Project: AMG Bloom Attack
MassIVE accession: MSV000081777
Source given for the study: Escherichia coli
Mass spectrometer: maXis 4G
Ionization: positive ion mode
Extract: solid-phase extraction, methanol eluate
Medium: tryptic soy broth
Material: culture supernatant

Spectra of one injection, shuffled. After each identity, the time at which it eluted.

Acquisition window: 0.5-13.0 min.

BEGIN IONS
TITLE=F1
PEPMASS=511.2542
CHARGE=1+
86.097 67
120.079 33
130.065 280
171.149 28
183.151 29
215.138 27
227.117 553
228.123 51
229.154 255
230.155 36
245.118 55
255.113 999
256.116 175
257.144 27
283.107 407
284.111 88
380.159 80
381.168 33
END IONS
Main product ions: 380.159 C21H22N3O4+, 283.107 C16H15N2O3+, 255.113 C15H15N2O2+, 229.154 C11H21N2O3+, 227.117 C14H15N2O+, 130.065 C9H8N+. C27H35N4O6+; most likely C27H34N4O6 as [M+H]+. No structure assigned. Estimated probability 0.94. Eluted at 3.0 min.

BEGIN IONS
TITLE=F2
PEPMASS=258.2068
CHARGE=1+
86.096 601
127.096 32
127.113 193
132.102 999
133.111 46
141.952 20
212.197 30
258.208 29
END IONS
C14H28NO3+; most likely C14H27NO3 as [M+H]+. No structure assigned. Class: Carboxylic acids and derivatives. Estimated probability 0.98. Eluted at 3.8 min.
Structure candidates for C14H27NO3 [M+H]+, most likely first: Leu-C8:0, CCCCCCCC(=O)NC(CC(C)C)C(=O)O, p=0.14; 3-methyl-2-(octanoylamino)pentanoic acid, CCCCCCCC(=O)NC(C(=O)O)C(C)CC (in silico), p=0.06; none of these, p=0.80

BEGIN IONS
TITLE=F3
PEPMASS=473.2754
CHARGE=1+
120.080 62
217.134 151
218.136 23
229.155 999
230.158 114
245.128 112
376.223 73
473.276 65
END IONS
C25H37N4O5+; most likely C25H36N4O5 as [M+H]+. No structure assigned. Class: Polypeptides. Estimated probability 1.00. Eluted at 2.6 min.
Structure candidates for C25H36N4O5 [M+H]+, most likely first: CCC(C)C(NC(=O)C1CCCN1C(=O)C(Cc1ccccc1)NC(=O)C1CCCN1)C(=O)O (in silico), p=0.19; CC(C)CC(NC(=O)C1CCCN1C(=O)C(Cc1ccccc1)NC(=O)C1CCCN1)C(=O)O (in silico), p=0.03; none of these, p=0.78

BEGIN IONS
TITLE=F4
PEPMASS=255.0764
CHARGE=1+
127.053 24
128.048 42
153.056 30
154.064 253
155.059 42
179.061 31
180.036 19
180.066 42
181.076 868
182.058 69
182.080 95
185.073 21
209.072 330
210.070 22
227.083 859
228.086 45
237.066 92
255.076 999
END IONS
Main product ions: 227.083 C13H11N2O2+, 181.076 C12H9N2+. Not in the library, but it fragments like 11-Hydroxycanthin-6-one (O=c1cccc2c1c1cc[nH]c3ccc(=O)n2c31) offset by +18.0106 = +H2O. Ion formula C14H11N2O3+. Treat the relationship as a lead only. Eluted at 3.2 min.

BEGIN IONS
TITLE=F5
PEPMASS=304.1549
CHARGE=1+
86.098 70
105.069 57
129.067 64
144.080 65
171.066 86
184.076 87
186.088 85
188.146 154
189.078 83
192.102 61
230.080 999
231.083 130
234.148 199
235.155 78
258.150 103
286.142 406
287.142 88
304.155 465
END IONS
C17H22NO4+; most likely C17H21NO4 as [M+H]+. No structure assigned. Estimated probability 0.84. Eluted at 3.1 min.

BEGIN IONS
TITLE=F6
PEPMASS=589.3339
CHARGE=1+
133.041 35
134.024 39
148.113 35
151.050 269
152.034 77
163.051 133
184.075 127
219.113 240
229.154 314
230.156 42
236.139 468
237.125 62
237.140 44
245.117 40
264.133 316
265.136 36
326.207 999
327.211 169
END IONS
Peaks explained: 264.133 C13H18N3O3+, 236.139 C12H18N3O2+, 229.154 C11H21N2O3+, 219.113 C12H15N2O2+, 163.051 C8H7N2O2+, 151.050 C7H7N2O2+. C29H45N6O7+; most likely C29H44N6O7 as [M+H]+. No structure assigned. Estimated probability 0.94. Eluted at 3.0 min.

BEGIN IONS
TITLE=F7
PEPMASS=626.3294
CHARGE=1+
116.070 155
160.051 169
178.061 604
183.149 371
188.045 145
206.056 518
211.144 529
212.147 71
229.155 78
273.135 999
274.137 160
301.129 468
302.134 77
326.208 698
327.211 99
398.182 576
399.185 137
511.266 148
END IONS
Assigned ions: 398.182 C20H24N5O4+, 211.144 C11H19N2O2+, 178.061 C8H8N3O2+. C31H44N7O7+; most likely C31H43N7O7 as [M+H]+. No structure assigned. Class: Carboxylic acids and derivatives. Estimated probability 0.96. Eluted at 3.1 min.

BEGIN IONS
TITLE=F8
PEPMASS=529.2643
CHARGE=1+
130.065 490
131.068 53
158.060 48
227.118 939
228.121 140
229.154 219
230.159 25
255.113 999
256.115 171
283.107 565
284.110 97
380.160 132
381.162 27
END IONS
Composition C27H37N4O7+; not identified further. Another ion of the same compound would help confirm this. Estimated probability 0.90. Eluted at 3.0 min.

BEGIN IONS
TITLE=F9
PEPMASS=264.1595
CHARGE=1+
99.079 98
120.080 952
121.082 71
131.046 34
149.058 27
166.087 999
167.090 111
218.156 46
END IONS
Diagnostic: 120.080 phenylalanine immonium. Neutral formula C15H21NO3 ([M+H]+); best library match Phe-C6:0, SMILES c1cccc(CC(NC(=O)CCCCC)C(=O)O)c1. Eluted at 3.3 min.

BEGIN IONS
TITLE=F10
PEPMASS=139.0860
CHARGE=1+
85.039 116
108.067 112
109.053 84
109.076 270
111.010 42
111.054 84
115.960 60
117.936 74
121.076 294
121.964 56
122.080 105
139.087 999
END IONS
C7H11N2O+; most likely C7H10N2O as [M+H]+. No structure assigned. Estimated probability 0.80. Eluted at 11.4 min.

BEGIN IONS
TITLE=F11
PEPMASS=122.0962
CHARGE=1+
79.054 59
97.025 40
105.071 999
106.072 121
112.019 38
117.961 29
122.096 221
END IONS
Fragments: 105.071 C8H9+, 79.054 C6H7+. Composition C8H12N+; not identified further. Class: Benzene and substituted derivatives. Estimated probability 1.00. Eluted at 4.3 min.

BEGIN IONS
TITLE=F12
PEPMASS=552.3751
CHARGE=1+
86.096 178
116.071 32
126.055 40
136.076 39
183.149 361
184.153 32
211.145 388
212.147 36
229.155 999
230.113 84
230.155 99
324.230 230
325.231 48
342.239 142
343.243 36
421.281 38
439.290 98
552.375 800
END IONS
Peaks explained: 324.230 C17H30N3O3+, 230.155 C15H20NO+, 229.155 C11H21N2O3+, 211.145 C11H19N2O2+, 183.149 C10H19N2O+, 86.096 C5H12N+. C28H50N5O6+; most likely C28H49N5O6 as [M+H]+. No structure assigned. Class: Carboxylic acids and derivatives. Estimated probability 0.97. Eluted at 2.8 min.
Structure candidates for C28H49N5O6 [M+H]+, most likely first: CC(C)CC(N)C(=O)N1CCCC1C(=O)NC(CC(C)C)C(=O)N1CCCC1C(=O)NC(CC(C)C)C(=O)O, p=0.33; CCC(C)C(N)C(=O)N1CCCC1C(=O)NC(C(=O)N1CCCC1C(=O)NC(C(=O)O)C(C)CC)C(C)CC (in silico), p=0.10; none of these, p=0.57

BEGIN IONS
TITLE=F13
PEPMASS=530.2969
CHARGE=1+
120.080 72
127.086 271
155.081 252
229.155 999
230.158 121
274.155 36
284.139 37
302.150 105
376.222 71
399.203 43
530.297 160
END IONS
C27H40N5O6+; most likely C27H39N5O6 as [M+H]+. No structure assigned. Class: Polypeptides. Estimated probability 0.99. Eluted at 2.6 min.
Structure candidates for C27H39N5O6 [M+H]+, most likely first: CCC(C)C(NC(=O)C1CCCN1C(=O)C(Cc1ccccc1)NC(=O)C1CCCN1C(=O)CN)C(=O)O, p=0.49; CC(C)CC(NC(=O)C1CCCN1C(=O)C(Cc1ccccc1)NC(=O)C1CCCN1C(=O)CN)C(=O)O, p=0.21; none of these, p=0.30

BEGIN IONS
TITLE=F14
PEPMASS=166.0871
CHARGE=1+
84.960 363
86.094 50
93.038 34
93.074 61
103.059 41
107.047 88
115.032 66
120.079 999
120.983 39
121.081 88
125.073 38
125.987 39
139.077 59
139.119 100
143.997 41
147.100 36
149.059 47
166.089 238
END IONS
Composition C9H12NO2+; not identified further. Estimated probability 1.00. Eluted at 3.6 min.
Structure candidates, most likely first: Cinnamic acid, O=C(O)C=Cc1ccccc1 as [M+NH4]+, p=0.25; Phenylalanine, NC(Cc1ccccc1)C(=O)O as [M+H]+, p=0.06; none of these, p=0.69

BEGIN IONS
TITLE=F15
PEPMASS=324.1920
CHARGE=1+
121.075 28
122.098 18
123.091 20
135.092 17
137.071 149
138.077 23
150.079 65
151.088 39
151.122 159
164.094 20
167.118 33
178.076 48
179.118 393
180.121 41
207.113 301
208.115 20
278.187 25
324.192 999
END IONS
Main product ions: 207.113 C11H15N2O2+, 179.118 C10H15N2O+, 167.118 C9H15N2O+, 151.122 C9H15N2+, 151.088 C8H11N2O+, 137.071 C7H9N2O+. C16H26N3O4+; most likely C16H25N3O4 as [M+H]+. No structure assigned. Class: Carboxylic acids and derivatives. Estimated probability 0.99. Eluted at 3.0 min.

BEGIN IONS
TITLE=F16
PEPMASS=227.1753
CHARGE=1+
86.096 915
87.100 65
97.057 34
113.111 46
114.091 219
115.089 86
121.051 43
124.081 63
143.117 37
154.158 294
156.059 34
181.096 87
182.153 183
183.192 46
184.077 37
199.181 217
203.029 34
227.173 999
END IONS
C12H23N2O2+; most likely C12H22N2O2 as [M+H]+. No structure assigned. Class: Carboxylic acids and derivatives. Estimated probability 0.94. Eluted at 2.8 min.
Structure candidates for C12H22N2O2 [M+H]+, most likely first: Cyclo(L-leucyl-leucyl), CC(C)CC1NC(=O)C(CC(C)C)NC1=O, p=0.51; Cyclo-(Leu-Ile), CCC(C)C1N=C(O)C(CC(C)C)N=C1O, p=0.04; none of these, p=0.45

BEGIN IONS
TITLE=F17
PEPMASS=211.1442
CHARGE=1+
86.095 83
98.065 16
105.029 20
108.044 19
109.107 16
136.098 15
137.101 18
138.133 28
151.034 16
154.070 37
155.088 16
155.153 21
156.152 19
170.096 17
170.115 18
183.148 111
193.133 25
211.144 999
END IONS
Fragment formulas: 193.133 C11H17N2O+, 183.148 C10H19N2O+, 155.153 C9H19N2+, 86.095 C5H12N+. Composition C11H19N2O2+; not identified further. Class: Carboxylic acids and derivatives. Estimated probability 0.97. Eluted at 3.0 min.
Structure candidates for C11H18N2O2 [M+H]+, most likely first: Cyclo(proline-leucine), CC(C)CC1NC(=O)C2CCCN2C1=O, p=0.10; CCCCC1NC(=O)C2CCCN2C1=O, p=0.04; none of these, p=0.86

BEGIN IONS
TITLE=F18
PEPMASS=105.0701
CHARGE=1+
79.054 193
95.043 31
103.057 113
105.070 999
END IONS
Composition C8H9+; not identified further. Estimated probability 0.95. Eluted at 3.2 min.

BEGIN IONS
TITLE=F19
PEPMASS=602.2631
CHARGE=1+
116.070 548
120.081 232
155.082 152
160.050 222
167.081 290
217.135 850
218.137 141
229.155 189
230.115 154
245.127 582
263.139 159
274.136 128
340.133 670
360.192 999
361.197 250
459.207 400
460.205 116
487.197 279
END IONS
C29H40N5O7S+; most likely C29H39N5O7S as [M+H]+. No structure assigned. Estimated probability 0.94. Eluted at 2.8 min.
Structure candidates for C29H39N5O7S [M+H]+, most likely first: CSCCC(NC(=O)C1CCC(=O)N1)C(=O)N1CCCC1C(=O)NC(Cc1ccccc1)C(=O)N1CCCC1C(=O)O (in silico), p=0.22; none of these, p=0.78
